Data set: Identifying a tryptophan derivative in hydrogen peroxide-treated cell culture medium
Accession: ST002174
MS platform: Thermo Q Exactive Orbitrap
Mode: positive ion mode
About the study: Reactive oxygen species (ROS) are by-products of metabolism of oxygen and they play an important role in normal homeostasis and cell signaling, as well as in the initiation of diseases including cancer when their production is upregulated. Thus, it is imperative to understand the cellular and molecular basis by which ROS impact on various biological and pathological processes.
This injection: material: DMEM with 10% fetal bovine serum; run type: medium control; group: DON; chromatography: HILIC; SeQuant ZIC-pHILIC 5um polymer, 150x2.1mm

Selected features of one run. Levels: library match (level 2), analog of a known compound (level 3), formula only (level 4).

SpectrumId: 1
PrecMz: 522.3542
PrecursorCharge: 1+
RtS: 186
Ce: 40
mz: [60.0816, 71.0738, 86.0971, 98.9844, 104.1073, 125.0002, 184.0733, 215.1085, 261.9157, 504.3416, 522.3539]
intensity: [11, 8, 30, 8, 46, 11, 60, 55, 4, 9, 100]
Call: LPC 18:1, C26H52NO7P, [M+H]+; lysophosphatidylcholine by its class-specific fragments.
Assigned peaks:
  m/z 60.0816 C3H10N+
  m/z 86.0971 C5H12N+
  m/z 98.9844 H4O4P+
  m/z 104.1073 C5H14NO+
  m/z 125.0002 C2H6O4P+
  m/z 184.0733 C5H15NO4P+
  m/z 522.3539 C26H53NO7P+ (precursor)

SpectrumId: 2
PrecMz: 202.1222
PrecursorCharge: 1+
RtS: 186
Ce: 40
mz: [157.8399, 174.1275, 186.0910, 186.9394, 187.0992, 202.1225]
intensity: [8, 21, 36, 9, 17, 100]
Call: The ion is C13H16NO+.
Assigned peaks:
  m/z 174.1275 C12H16N+
  m/z 186.0910 C12H12NO+
  m/z 187.0992 C12H13NO+•
  m/z 202.1225 C13H16NO+ (precursor)

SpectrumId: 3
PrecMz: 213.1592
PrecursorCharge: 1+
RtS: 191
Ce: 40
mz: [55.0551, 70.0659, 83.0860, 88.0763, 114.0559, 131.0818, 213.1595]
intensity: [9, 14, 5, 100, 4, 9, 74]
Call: Likely formula C11H20N2O2 ([M+H]+, ion C11H21N2O2+). Likely class: Oxazinanes.
Candidates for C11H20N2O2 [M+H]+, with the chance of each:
  0.43 N-cyclohexylmorpholine-4-carboxamide, O=C(NC1CCCCC1)N1CCOCC1
  0.57 not listed
Assigned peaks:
  m/z 55.0551 C4H7+
  m/z 70.0659 C4H8N+
  m/z 83.0860 C6H11+
  m/z 88.0763 C4H10NO+
  m/z 131.0818 C5H11N2O2+
  m/z 213.1595 C11H21N2O2+ (precursor)

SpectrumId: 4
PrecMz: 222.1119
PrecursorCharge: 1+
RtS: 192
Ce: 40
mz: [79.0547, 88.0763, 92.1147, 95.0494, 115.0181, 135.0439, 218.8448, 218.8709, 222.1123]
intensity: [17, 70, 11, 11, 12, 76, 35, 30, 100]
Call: Likely formula C12H15NO3 ([M+H]+, ion C12H16NO3+).
Candidates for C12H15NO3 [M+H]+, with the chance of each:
  0.30 2-morpholin-4-yl-2-phenylacetic acid, O=C(O)C(c1ccccc1)N1CCOCC1
  0.70 not listed
Assigned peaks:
  m/z 79.0547 C6H7+
  m/z 88.0763 C4H10NO+
  m/z 95.0494 C6H7O+
  m/z 135.0439 C8H7O2+
  m/z 222.1123 C12H16NO3+ (precursor)

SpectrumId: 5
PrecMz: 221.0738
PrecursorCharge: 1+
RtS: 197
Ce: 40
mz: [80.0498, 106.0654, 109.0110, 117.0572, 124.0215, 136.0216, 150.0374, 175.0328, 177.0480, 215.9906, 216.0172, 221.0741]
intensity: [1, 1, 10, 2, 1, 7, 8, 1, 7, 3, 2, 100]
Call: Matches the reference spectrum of 2-(4-Morpholinyl)benzothiazole. Formula C11H12N2OS, ion [M+H]+, structure c1ccc2sc(N3CCOCC3)nc2c1.
Assigned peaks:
  m/z 80.0498 C5H6N+
  m/z 106.0654 C7H8N+
  m/z 109.0110 C6H5S+
  m/z 117.0572 C8H7N+•
  m/z 124.0215 C6H6NS+
  m/z 136.0216 C7H6NS+
  m/z 150.0374 C8H8NS+
  m/z 175.0328 C9H7N2S+
  m/z 177.0480 C9H9N2S+
  m/z 221.0741 C11H13N2OS+ (precursor)

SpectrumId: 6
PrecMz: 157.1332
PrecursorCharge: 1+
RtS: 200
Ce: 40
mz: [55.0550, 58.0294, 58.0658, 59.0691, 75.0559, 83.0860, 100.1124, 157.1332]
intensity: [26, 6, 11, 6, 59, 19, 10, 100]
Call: Likely formula C8H16N2O ([M+H]+, ion C8H17N2O+).
Candidates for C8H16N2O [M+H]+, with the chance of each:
  0.36 1-cyclohexyl-3-methylurea, CNC(=O)NC1CCCCC1
  0.64 not listed
Assigned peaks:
  m/z 55.0550 C4H7+
  m/z 58.0294 C2H4NO+
  m/z 58.0658 C3H8N+
  m/z 75.0559 C2H7N2O+
  m/z 83.0860 C6H11+
  m/z 100.1124 C6H14N+
  m/z 157.1332 C8H17N2O+ (precursor)

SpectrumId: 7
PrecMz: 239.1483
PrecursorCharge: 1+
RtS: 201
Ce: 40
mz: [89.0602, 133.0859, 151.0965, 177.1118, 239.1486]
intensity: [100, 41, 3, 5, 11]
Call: The ion is C10H23O6+. Likely class: Organooxygen compounds.
Assigned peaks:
  m/z 89.0602 C4H9O2+
  m/z 133.0859 C6H13O3+
  m/z 177.1118 C8H17O4+
  m/z 239.1486 C10H23O6+ (precursor)

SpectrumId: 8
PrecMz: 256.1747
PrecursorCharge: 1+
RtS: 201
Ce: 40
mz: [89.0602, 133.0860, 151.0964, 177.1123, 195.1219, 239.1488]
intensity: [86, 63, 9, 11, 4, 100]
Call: pentaethylene glycol, OCCOCCOCCOCCOCCO; C10H22O6, [M+NH4]+. No standard was run. Likely class: Organooxygen compounds.
Candidates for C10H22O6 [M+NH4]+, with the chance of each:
  0.91 pentaethylene glycol, OCCOCCOCCOCCOCCO
  0.09 not listed
Assigned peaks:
  m/z 89.0602 C4H9O2+
  m/z 133.0860 C6H13O3+
  m/z 151.0964 C6H15O4+
  m/z 177.1123 C8H17O4+
  m/z 239.1488 C10H23O6+

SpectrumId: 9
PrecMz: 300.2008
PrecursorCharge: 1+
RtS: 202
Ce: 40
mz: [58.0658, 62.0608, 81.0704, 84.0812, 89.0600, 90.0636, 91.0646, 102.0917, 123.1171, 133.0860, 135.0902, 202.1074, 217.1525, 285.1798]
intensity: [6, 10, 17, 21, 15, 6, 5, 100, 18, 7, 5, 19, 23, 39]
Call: The ion is C12H30NO7+. Likely class: Organooxygen compounds. Another ion of the same compound would help confirm this.
Assigned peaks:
  m/z 81.0704 C6H9+
  m/z 89.0600 C4H9O2+
  m/z 123.1171 C9H15+
  m/z 133.0860 C6H13O3+
  m/z 202.1074 C9H16NO4+

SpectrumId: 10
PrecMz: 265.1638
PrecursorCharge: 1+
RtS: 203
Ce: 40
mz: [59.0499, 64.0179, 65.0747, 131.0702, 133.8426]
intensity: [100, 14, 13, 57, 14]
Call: The ion is C12H25O6+.
Candidates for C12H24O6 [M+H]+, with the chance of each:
  0.30 18-Crown-6, C1COCCOCCOCCOCCOCCO1
  0.70 not listed
Assigned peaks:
  m/z 59.0499 C3H7O+
  m/z 131.0702 C6H11O3+

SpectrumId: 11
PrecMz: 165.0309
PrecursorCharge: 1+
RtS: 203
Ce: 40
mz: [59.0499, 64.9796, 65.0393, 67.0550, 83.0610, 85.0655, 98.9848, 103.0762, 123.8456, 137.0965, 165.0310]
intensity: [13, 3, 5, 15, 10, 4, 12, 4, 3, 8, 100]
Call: The ion is C5H10O4P+. Likely class: Organic phosphoric acids and derivatives.
Candidates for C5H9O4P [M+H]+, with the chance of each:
  0.09 pent-3-yn-2-yl dihydrogen phosphate, CC#CC(C)OP(=O)(O)O
  0.06 cyclopenten-1-yl dihydrogen phosphate, O=P(O)(O)OC1=CCCC1
  0.85 not listed
Assigned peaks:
  m/z 59.0499 C3H7O+
  m/z 65.0393 C5H5+
  m/z 67.0550 C5H7+
  m/z 85.0655 C5H9O+
  m/z 98.9848 H4O4P+
  m/z 165.0310 C5H10O4P+ (precursor)

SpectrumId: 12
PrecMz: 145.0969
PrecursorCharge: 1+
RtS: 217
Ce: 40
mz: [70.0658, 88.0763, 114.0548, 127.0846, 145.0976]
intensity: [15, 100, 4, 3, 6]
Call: Likely formula C6H12N2O2 ([M+H]+, ion C6H13N2O2+).
Assigned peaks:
  m/z 70.0658 C4H8N+
  m/z 88.0763 C4H10NO+
  m/z 114.0548 C5H8NO2+
  m/z 145.0976 C6H13N2O2+ (precursor)

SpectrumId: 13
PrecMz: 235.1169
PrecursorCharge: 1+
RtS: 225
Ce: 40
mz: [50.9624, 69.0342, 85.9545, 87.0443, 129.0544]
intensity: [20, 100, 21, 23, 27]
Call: The ion is C10H19O6+.
Assigned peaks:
  m/z 69.0342 C4H5O+
  m/z 87.0443 C4H7O2+
  m/z 129.0544 C6H9O3+

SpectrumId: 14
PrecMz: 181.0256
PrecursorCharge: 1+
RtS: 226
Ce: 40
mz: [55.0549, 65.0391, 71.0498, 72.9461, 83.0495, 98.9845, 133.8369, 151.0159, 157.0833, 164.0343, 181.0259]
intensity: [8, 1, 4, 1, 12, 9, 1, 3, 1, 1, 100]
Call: The ion is C5H10O5P+.
Candidates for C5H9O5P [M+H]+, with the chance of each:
  0.31 O=P12OCC(CO)(CO1)CO2
  0.06 O=P1(O)OCC2(COC2)CO1 (in silico)
  0.63 not listed
Assigned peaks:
  m/z 55.0549 C4H7+
  m/z 65.0391 C5H5+
  m/z 71.0498 C4H7O+
  m/z 83.0495 C5H7O+
  m/z 98.9845 H4O4P+
  m/z 151.0159 C4H8O4P+
  m/z 181.0259 C5H10O5P+ (precursor)

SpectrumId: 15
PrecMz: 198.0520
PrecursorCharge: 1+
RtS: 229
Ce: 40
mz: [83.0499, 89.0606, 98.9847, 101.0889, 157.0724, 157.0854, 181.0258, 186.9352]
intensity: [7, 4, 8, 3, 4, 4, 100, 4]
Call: The ion is C5H13NO5P+.
Candidates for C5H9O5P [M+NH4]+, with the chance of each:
  0.22 O=P12OCC(CO)(CO1)CO2
  0.78 not listed
Assigned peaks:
  m/z 83.0499 C5H7O+
  m/z 89.0606 C4H9O2+
  m/z 98.9847 H4O4P+
  m/z 181.0258 C5H10O5P+

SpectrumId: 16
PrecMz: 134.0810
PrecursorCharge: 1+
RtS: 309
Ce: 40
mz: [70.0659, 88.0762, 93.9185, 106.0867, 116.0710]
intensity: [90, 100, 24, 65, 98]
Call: N,N-Bis(2-hydroxyethyl)formamide, O=CN(CCO)CCO or a close isomer (C5H11NO3, [M+H]+).
Candidates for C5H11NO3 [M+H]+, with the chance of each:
  0.30 N,N-Bis(2-hydroxyethyl)formamide, O=CN(CCO)CCO
  0.70 not listed
Assigned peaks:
  m/z 70.0659 C4H8N+
  m/z 88.0762 C4H10NO+
  m/z 106.0867 C4H12NO2+
  m/z 116.0710 C5H10NO2+

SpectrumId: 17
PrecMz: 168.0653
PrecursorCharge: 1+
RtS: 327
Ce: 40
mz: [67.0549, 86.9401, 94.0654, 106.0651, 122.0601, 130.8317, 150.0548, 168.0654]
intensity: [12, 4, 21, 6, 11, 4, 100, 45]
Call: The ion is C8H10NO3+. Likely class: Pyridines and derivatives.
Assigned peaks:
  m/z 67.0549 C5H7+
  m/z 94.0654 C6H8N+
  m/z 106.0651 C7H8N+
  m/z 122.0601 C7H8NO+
  m/z 150.0548 C8H8NO2+
  m/z 168.0654 C8H10NO3+ (precursor)

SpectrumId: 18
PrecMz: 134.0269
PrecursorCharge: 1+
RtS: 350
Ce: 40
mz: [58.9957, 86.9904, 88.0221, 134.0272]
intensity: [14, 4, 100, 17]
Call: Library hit: Thiazolidine-4-carboxylic acid; C4H7NO2S; [M+H]+; O=C(O)C1CSCN1.
Assigned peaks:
  m/z 58.9957 C2H3S+
  m/z 86.9904 C3H3OS+
  m/z 88.0221 C3H6NS+
  m/z 134.0272 C4H8NO2S+ (precursor)

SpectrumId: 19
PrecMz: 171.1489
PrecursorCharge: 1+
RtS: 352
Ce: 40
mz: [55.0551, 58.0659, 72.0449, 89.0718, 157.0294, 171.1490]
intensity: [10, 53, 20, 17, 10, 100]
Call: The ion is C9H19N2O+.
Assigned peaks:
  m/z 55.0551 C4H7+
  m/z 58.0659 C3H8N+
  m/z 72.0449 C3H6NO+
  m/z 89.0718 C3H9N2O+
  m/z 171.1490 C9H19N2O+ (precursor)

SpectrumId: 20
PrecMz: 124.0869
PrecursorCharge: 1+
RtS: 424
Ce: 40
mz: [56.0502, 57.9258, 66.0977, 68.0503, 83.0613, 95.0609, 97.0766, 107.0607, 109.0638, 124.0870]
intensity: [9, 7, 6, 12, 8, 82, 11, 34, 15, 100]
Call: The ion is C6H10N3+.
Assigned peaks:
  m/z 56.0502 C3H6N+
  m/z 68.0503 C4H6N+
  m/z 83.0613 C4H7N2+
  m/z 95.0609 C5H7N2+
  m/z 97.0766 C5H9N2+
  m/z 107.0607 C6H7N2+
  m/z 109.0638 C5H7N3+•
  m/z 124.0870 C6H10N3+ (precursor)

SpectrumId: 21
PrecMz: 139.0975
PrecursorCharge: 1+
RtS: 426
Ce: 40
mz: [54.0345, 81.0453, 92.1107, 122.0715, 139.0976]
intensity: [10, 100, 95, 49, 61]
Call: The ion is C6H11N4+. Likely class: Diazines.
Assigned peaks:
  m/z 54.0345 C3H4N+
  m/z 81.0453 C4H5N2+
  m/z 122.0715 C6H8N3+
  m/z 139.0976 C6H11N4+ (precursor)

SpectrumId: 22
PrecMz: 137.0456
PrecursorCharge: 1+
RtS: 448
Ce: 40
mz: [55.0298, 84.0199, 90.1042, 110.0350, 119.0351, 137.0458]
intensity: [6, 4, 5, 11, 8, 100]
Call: Likely formula C5H4N4O ([M+H]+, ion C5H5N4O+).
Candidates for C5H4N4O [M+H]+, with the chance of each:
  0.44 Allopurinol, Oc1ncnc2n[nH]cc12
  0.13 Hypoxanthine, Oc1ncnc2nc[nH]c12
  0.43 not listed
Assigned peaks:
  m/z 55.0298 C2H3N2+
  m/z 110.0350 C4H4N3O+
  m/z 119.0351 C5H3N4+
  m/z 137.0458 C5H5N4O+ (precursor)

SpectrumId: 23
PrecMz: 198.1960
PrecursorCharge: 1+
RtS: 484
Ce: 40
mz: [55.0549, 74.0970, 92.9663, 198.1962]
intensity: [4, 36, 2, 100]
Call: The ion is C11H24N3+.
Candidates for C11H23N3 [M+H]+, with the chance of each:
  0.19 1-butan-2-yl-5,5-diethyl-4H-imidazol-2-amine, CCC(C)N1C(N)=NCC1(CC)CC
  0.08 2-cyclohexyl-1-methyl-1-propan-2-ylguanidine, CC(C)N(C)C(N)=NC1CCCCC1
  0.05 1,5-dibutyl-4,5-dihydroimidazol-2-amine, CCCCC1CN=C(N)N1CCCC
  0.68 not listed
Assigned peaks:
  m/z 55.0549 C4H7+
  m/z 74.0970 C4H12N+
  m/z 198.1962 C11H24N3+ (precursor)

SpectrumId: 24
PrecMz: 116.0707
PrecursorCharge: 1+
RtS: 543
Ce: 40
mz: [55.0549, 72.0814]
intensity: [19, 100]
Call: The ion is C5H10NO2+.
Assigned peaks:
  m/z 55.0549 C4H7+
  m/z 72.0814 C4H10N+

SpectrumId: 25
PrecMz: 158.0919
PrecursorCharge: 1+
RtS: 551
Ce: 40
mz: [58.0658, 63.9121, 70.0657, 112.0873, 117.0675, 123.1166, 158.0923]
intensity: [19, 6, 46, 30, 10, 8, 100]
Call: Likely formula C6H11N3O2 ([M+H]+, ion C6H12N3O2+). Likely class: Carboxylic acids and derivatives.
Candidates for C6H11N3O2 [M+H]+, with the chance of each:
  0.17 NC1=NCCCC(C(=O)O)N1
  0.83 not listed
Assigned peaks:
  m/z 58.0658 C3H8N+
  m/z 70.0657 C4H8N+
  m/z 112.0873 C5H10N3+
  m/z 158.0923 C6H12N3O2+ (precursor)

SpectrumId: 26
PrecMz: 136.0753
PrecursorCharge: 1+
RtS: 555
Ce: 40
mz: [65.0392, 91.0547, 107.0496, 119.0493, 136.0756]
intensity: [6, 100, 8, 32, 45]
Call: The ion is C8H10NO+.
Assigned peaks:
  m/z 65.0392 C5H5+
  m/z 91.0547 C7H7+
  m/z 107.0496 C7H7O+
  m/z 119.0493 C8H7O+
  m/z 136.0756 C8H10NO+ (precursor)

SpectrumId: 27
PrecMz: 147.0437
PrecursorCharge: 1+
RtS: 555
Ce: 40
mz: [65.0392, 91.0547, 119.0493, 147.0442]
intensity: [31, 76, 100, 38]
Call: The ion is C9H7O2+.
Assigned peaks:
  m/z 65.0392 C5H5+
  m/z 91.0547 C7H7+
  m/z 119.0493 C8H7O+
  m/z 147.0442 C9H7O2+ (precursor)

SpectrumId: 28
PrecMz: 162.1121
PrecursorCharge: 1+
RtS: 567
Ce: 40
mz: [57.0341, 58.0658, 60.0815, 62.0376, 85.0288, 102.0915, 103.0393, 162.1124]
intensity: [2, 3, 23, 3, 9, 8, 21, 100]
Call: The ion is C7H16NO3+. Likely class: Organonitrogen compounds.
Assigned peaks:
  m/z 57.0341 C3H5O+
  m/z 58.0658 C3H8N+
  m/z 60.0815 C3H10N+
  m/z 85.0288 C4H5O2+
  m/z 102.0915 C5H12NO+
  m/z 103.0393 C4H7O3+
  m/z 162.1124 C7H16NO3+ (precursor)

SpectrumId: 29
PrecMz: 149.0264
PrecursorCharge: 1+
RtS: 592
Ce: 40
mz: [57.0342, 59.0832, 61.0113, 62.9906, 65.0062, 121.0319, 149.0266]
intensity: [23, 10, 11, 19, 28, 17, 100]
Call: The ion is C5H9O3S+.
Assigned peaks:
  m/z 57.0342 C3H5O+
  m/z 61.0113 C2H5S+
  m/z 62.9906 CH3OS+
  m/z 65.0062 CH5OS+
  m/z 121.0319 C4H9O2S+
  m/z 149.0266 C5H9O3S+ (precursor)

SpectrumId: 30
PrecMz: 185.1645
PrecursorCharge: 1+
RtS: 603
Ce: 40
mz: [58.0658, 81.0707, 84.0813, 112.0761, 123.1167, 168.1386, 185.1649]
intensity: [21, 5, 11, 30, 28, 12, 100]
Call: The ion is C10H21N2O+.
Assigned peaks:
  m/z 58.0658 C3H8N+
  m/z 81.0707 C6H9+
  m/z 84.0813 C5H10N+
  m/z 112.0761 C6H10NO+
  m/z 123.1167 C9H15+
  m/z 168.1386 C10H18NO+
  m/z 185.1649 C10H21N2O+ (precursor)
